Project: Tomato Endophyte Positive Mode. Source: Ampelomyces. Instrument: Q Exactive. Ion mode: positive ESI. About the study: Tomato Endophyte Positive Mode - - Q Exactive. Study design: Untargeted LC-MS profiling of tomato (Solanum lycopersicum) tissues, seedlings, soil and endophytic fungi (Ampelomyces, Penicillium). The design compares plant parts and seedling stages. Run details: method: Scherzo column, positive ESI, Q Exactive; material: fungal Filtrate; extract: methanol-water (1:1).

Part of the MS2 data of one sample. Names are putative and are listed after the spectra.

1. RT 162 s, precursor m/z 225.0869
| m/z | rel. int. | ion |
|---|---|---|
| 86.0601 | 100 | C4H8NO+ |
| 197.0920 | 58 | C9H13N2O3+ |
| 225.0872 | 47 | C10H13N2O4+ precursor |
| 84.0445 | 39 | C4H6NO+ |
| 158.0127 | 7 |  |
| 141.0657 | 6 | C6H9N2O2+ |
| 215.0334 | 4 |  |
| 150.0077 | 3 |  |
2. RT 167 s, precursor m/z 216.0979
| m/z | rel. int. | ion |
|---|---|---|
| 216.0981 | 100 | C8H14N3O4+ precursor |
| 70.0654 | 31 | C4H8N+ |
| 170.0925 | 26 | C7H12N3O2+ |
| 159.0764 | 13 | C6H11N2O3+ |
| 115.0866 | 8 | C5H11N2O+ |
| 113.0709 | 8 | C5H9N2O+ |
| 141.0658 | 8 | C6H9N2O2+ |
| 125.0709 | 8 | C6H9N2O+ |
| 71.0494 | 4 | C4H7O+ |
| 198.1121 | 4 |  |
| 84.0807 | 4 | C5H10N+ |
| 76.0395 | 3 | C2H6NO2+ |
| 116.0705 | 3 | C5H10NO2+ |
| 198.0878 | 3 | C8H12N3O3+ |
| 126.0914 | 3 | C7H12NO+ |
| 131.9506 | 3 |  |
| 149.9613 | 2 |  |
| 97.0758 | 2 | C5H9N2+ |
| 170.1174 | 2 |  |
| 84.0444 | 2 | C4H6NO+ |
| 86.0964 | 2 | C5H12N+ |
| 171.0769 | 2 | C7H11N2O3+ |
| 129.1022 | 2 | C6H13N2O+ |
| 90.9478 | 2 |  |
| 153.0660 | 2 | C7H9N2O2+ |
| 95.0601 | 2 | C5H7N2+ |
| 124.0871 | 1 | C6H10N3+ |
| 99.0190 | 1 | C3H3N2O2+ |
| 81.0336 | 1 | C5H5O+ |
| 130.0500 | 1 | C5H8NO3+ |
| 128.0705 | 1 | C6H10NO2+ |
| 72.0810 | 1 |  |
3. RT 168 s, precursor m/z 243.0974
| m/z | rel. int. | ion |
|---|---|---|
| 86.0601 | 100 | C4H8NO+ |
| 225.0871 | 93 | C10H13N2O4+ |
| 197.0920 | 46 | C9H13N2O3+ |
| 84.0445 | 33 | C4H6NO+ |
| 86.0965 | 9 | C5H12N+ |
| 243.0978 | 7 | C10H15N2O5+ precursor |
| 141.0658 | 5 | C6H9N2O2+ |
| 197.1282 | 4 |  |
| 132.1021 | 3 |  |
4. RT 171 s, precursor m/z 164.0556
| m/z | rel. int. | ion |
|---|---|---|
| 118.0498 | 100 | C4H8NO3+ |
| 72.0447 | 44 | C3H6NO+ |
| 90.0550 | 17 | C3H8NO2+ |
| 100.0393 | 15 | C4H6NO2+ |
| 164.0556 | 6 | C5H10NO5+ precursor |
| 146.0448 | 4 | C5H8NO4+ |
5. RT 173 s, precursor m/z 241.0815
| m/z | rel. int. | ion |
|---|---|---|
| 84.0445 | 100 | C4H6NO+ |
| 130.0499 | 32 | C5H8NO3+ |
| 241.0823 | 15 | C10H13N2O5+ precursor |
| 102.0550 | 4 | C4H8NO2+ |
| 195.0766 | 3 |  |
6. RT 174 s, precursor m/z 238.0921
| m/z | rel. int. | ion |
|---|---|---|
| 117.0546 | 100 | C5H9O3+ |
| 76.0395 | 97 | C2H6NO2+ |
| 238.0922 | 71 | C8H16NO7+ precursor |
| 99.0440 | 64 | C5H7O2+ |
| 88.0394 | 45 | C3H6NO2+ |
| 174.0762 | 36 | C7H12NO4+ |
| 84.0445 | 33 | C4H6NO+ |
| 86.0601 | 32 | C4H8NO+ |
| 109.0284 | 27 | C6H5O2+ |
| 192.0655 | 24 |  |
| 102.0549 | 24 | C4H8NO2+ |
| 164.0706 | 22 |  |
| 192.0865 | 19 | C7H14NO5+ |
| 154.0500 | 18 | C7H8NO3+ |
| 128.0706 | 16 | C6H10NO2+ |
| 156.0654 | 16 | C7H10NO3+ |
| 81.0336 | 15 | C5H5O+ |
| 138.0552 | 13 | C7H8NO2+ |
| 126.0549 | 13 | C6H8NO2+ |
| 73.0288 | 11 | C3H5O2+ |
| 110.0599 | 11 | C6H8NO+ |
| 71.0496 | 10 | C4H7O+ |
| 132.0284 | 9 | C4H6NO4+ |
| 160.0752 | 9 |  |
| 114.0551 | 8 | C5H8NO2+ |
| 98.0601 | 8 | C5H8NO+ |
| 136.0755 | 8 |  |
| 70.0655 | 7 | C4H8N+ |
| 202.0710 | 7 | C8H12NO5+ |
| 184.0603 | 7 | C8H10NO4+ |
| 86.0238 | 7 | C3H4NO2+ |
| 220.0817 | 6 | C8H14NO6+ |
| 123.0440 | 6 | C7H7O2+ |
| 192.1019 | 6 |  |
| 97.0283 | 6 | C5H5O2+ |
| 80.0496 | 5 | C5H6N+ |
7. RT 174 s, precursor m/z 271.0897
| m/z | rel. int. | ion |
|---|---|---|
| 271.0899 | 100 | C9H16N2NaO6+ precursor |
| 170.0424 | 45 | C5H9NNaO4+ |
| 142.0475 | 35 | C4H9NNaO3+ |
| 253.0796 | 8 | C9H14N2NaO5+ |
| 70.0654 | 7 | C4H8N+ |
| 209.0892 | 5 | C8H14N2NaO3+ |
| 152.0316 | 4 | C5H7NNaO3+ |
| 84.0808 | 4 | C5H10N+ |
| 212.1475 | 4 |  |
| 208.9966 | 4 |  |
| 86.0966 | 3 | C5H12N+ |
| 162.9915 | 3 |  |
| 190.9861 | 2 |  |
| 114.0548 | 1 |  |
8. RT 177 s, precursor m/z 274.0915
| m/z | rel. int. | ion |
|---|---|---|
| 130.0499 | 100 | C5H8NO3+ |
| 97.0284 | 89 | C5H5O2+ |
| 238.0710 | 48 | C11H12NO5+ |
| 84.0445 | 44 | C4H6NO+ |
| 256.0801 | 20 |  |
| 192.0655 | 19 | C10H10NO3+ |
| 142.0499 | 18 | C6H8NO3+ |
| 226.0709 | 17 | C10H12NO5+ |
| 114.0550 | 16 | C5H8NO2+ |
| 109.0285 | 14 | C6H5O2+ |
| 164.0707 | 14 | C9H10NO2+ |
| 121.0284 | 10 | C7H5O2+ |
| 154.0499 | 10 | C7H8NO3+ |
| 274.0940 | 9 | C11H16NO7+ precursor |
| 106.0500 | 7 | C3H8NO3+ |
| 81.0336 | 7 | C5H5O+ |
| 127.0392 | 6 | C6H7O3+ |
| 88.0395 | 6 | C3H6NO2+ |
| 84.0808 | 4 | C5H10N+ |
| 167.0336 | 4 | C8H7O4+ |
| 145.0603 | 4 |  |
| 180.0659 | 4 |  |
| 126.0549 | 3 |  |
| 96.0444 | 3 |  |
| 70.0654 | 3 |  |
| 210.0765 | 3 |  |
9. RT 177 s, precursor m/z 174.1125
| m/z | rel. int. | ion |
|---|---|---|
| 128.1070 | 100 | C7H14NO+ |
| 174.1127 | 12 | C8H16NO3+ precursor |
| 100.1120 | 12 | C6H14N+ |
| 72.0446 | 7 | C3H6NO+ |
| 86.0965 | 5 | C5H12N+ |
| 86.0601 | 5 | C4H8NO+ |
| 118.0499 | 3 |  |
10. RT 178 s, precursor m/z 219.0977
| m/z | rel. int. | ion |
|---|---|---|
| 130.0499 | 100 | C5H8NO3+ |
| 84.0445 | 41 | C4H6NO+ |
| 88.0394 | 37 | C3H6NO2+ |
| 102.0550 | 33 | C4H8NO2+ |
| 90.0550 | 26 | C3H8NO2+ |
| 74.0603 | 10 | C3H8NO+ |
| 219.0952 | 9 | C8H15N2O5+ precursor |
| 173.0922 | 7 | C7H13N2O3+ |
| 84.9599 | 7 |  |
| 86.0965 | 6 | C5H12N+ |
| 100.0394 | 6 | C4H6NO2+ |
| 86.0601 | 6 | C4H8NO+ |
| 132.1021 | 6 | C6H14NO2+ |
| 177.0868 | 5 | C6H13N2O4+ |
| 131.0813 | 4 |  |
| 173.1283 | 4 |  |
| 171.0762 | 3 |  |
| 87.0635 | 3 |  |
| 201.0966 | 3 |  |
| 146.0601 | 3 |  |
11. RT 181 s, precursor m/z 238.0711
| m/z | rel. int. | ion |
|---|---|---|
| 109.0285 | 100 | C6H5O2+ |
| 192.0656 | 98 | C10H10NO3+ |
| 238.0710 | 89 | C11H12NO5+ precursor |
| 164.0707 | 66 | C9H10NO2+ |
| 154.0499 | 63 | C7H8NO3+ |
| 86.0601 | 49 | C4H8NO+ |
| 84.0445 | 31 | C4H6NO+ |
| 81.0337 | 29 | C5H5O+ |
| 126.0550 | 16 | C6H8NO2+ |
| 97.0284 | 16 | C5H5O2+ |
| 147.0441 | 13 | C9H7O2+ |
| 108.0445 | 11 | C6H6NO+ |
| 114.0550 | 11 | C5H8NO2+ |
| 136.0758 | 11 | C8H10NO+ |
| 117.0546 | 10 | C5H9O3+ |
| 146.0601 | 10 | C9H8NO+ |
| 210.0765 | 9 | C10H12NO4+ |
| 160.0760 | 8 | C10H10NO+ |
| 118.0652 | 7 | C8H8N+ |
| 174.0551 | 7 | C10H8NO2+ |
| 130.0499 | 7 | C5H8NO3+ |
| 142.0499 | 7 | C6H8NO3+ |
| 119.0491 | 6 | C8H7O+ |
| 192.0856 | 5 |  |
| 132.0658 | 5 |  |
| 123.0440 | 5 | C7H7O2+ |
| 192.1001 | 5 |  |
| 96.0443 | 5 | C5H6NO+ |
| 98.0602 | 5 | C5H8NO+ |
| 136.0395 | 4 | C7H6NO2+ |
| 99.0440 | 4 |  |
| 174.0759 | 4 |  |
| 76.0396 | 4 |  |
| 165.0547 | 3 |  |
| 70.0654 | 3 |  |
| 110.0601 | 3 |  |
12. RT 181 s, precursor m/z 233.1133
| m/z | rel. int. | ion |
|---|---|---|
| 72.0811 | 100 | C4H10N+ |
| 187.1077 | 76 | C8H15N2O3+ |
| 118.0862 | 31 | C5H12NO2+ |
| 70.0291 | 31 | C3H4NO+ |
| 74.0239 | 28 | C2H4NO2+ |
| 141.1023 | 16 | C7H13N2O+ |
| 233.1137 | 15 | C9H17N2O5+ precursor |
| 74.0602 | 8 | C3H8NO+ |
| 84.0445 | 7 | C4H6NO+ |
| 164.0301 | 6 |  |
| 86.0965 | 4 | C5H12N+ |
| 88.0392 | 4 | C3H6NO2+ |
| 194.9404 | 4 |  |
| 212.9508 | 4 |  |
| 170.0814 | 4 |  |
| 184.9571 | 3 |  |
| 128.0710 | 3 |  |

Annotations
1 (225.0869): The ion is C10H13N2O4+. Likely class: Carboxylic acids and derivatives.
Candidates, with the chance of each: O=C(O)CCC1NC(=O)C2CC(O)CN2C1=O as [M+H-H2O]+ (in silico) (18%) | O=C1CC2C(=O)N3CC(O)CC3C(=O)N2C1 as [M+H]+ (5%) | none of these (77%)
2 (216.0979): C8H14N3O4+; most likely C8H13N3O4 as [M+H]+. No structure assigned. Likely class: Carboxylic acids and derivatives.
3 (243.0974): C10H15N2O5+; most likely C10H14N2O5 as [M+H]+. No structure assigned. Likely class: Carboxylic acids and derivatives.
Candidates for C10H14N2O5 [M+H]+, with the chance of each: O=C(O)CCC1NC(=O)C2CC(O)CN2C1=O (in silico) (20%) | none of these (80%)
4 (164.0556): The ion is C5H10NO5+. Likely class: Carboxylic acids and derivatives.
5 (241.0815): The ion is C10H13N2O5+. Likely class: Carboxylic acids and derivatives.
6 (238.0921): The ion is C8H16NO7+. Likely class: Carboxylic acids and derivatives.
7 (271.0897): C9H16N2NaO6+; most likely C9H16N2O6 as [M+Na]+. No structure assigned. Likely class: Carboxylic acids and derivatives.
8 (274.0915): The ion is C11H16NO7+. Likely class: Carboxylic acids and derivatives.
Candidates for C11H17NO8 [M+H-H2O]+, with the chance of each: N-Fructosyl pyroglutamate, O=C(O)C1CCC(=O)N1CC1(O)OC(CO)C(O)C1O (12%) | O=C(O)C1CCC(=O)N1CC1(O)OCC(O)C(O)C1O (7%) | O=C(CN1C(=O)CCC1C(=O)O)C(O)C(O)C(O)CO (4%) | none of these (77%)
9 (174.1125): C8H16NO3+; most likely C8H15NO3 as [M+H]+. No structure assigned. Likely class: Carboxylic acids and derivatives.
Candidates for C8H15NO3 [M+H]+, with the chance of each: CC(C)CC(NCC=O)C(=O)O (in silico) (14%) | none of these (86%)
10 (219.0977): C8H15N2O5+; most likely C8H14N2O5 as [M+H]+. No structure assigned.
Candidates for C8H14N2O5 [M+H]+, with the chance of each: CC(=O)NC(CNC(C)C(=O)O)C(=O)O (in silico) (8%) | Alanine glutamate, CC(N)C(=O)NC(CCC(=O)O)C(=O)O (6%) | CC(=O)NC(COC(=O)C(C)N)C(=O)O (in silico) (4%) | none of these (82%)
11 (238.0711): C11H12NO5+; most likely C11H11NO5 as [M+H]+. No structure assigned. Likely class: Carboxylic acids and derivatives.
Candidates for C11H11NO5 [M+H]+, with the chance of each: O=C(CN1C(=O)CCC1C(=O)O)c1ccco1 (38%) | none of these (62%)
12 (233.1133): C9H17N2O5+; most likely C9H16N2O5 as [M+H]+. No structure assigned.
Candidates for C9H16N2O5 [M+H]+, with the chance of each: CC(C)C(NC(=O)CC(N)C(=O)O)C(=O)O (46%) | Aspartyl-Valine, CC(C)C(NC(=O)C(N)CC(=O)O)C(=O)O (17%) | none of these (37%)
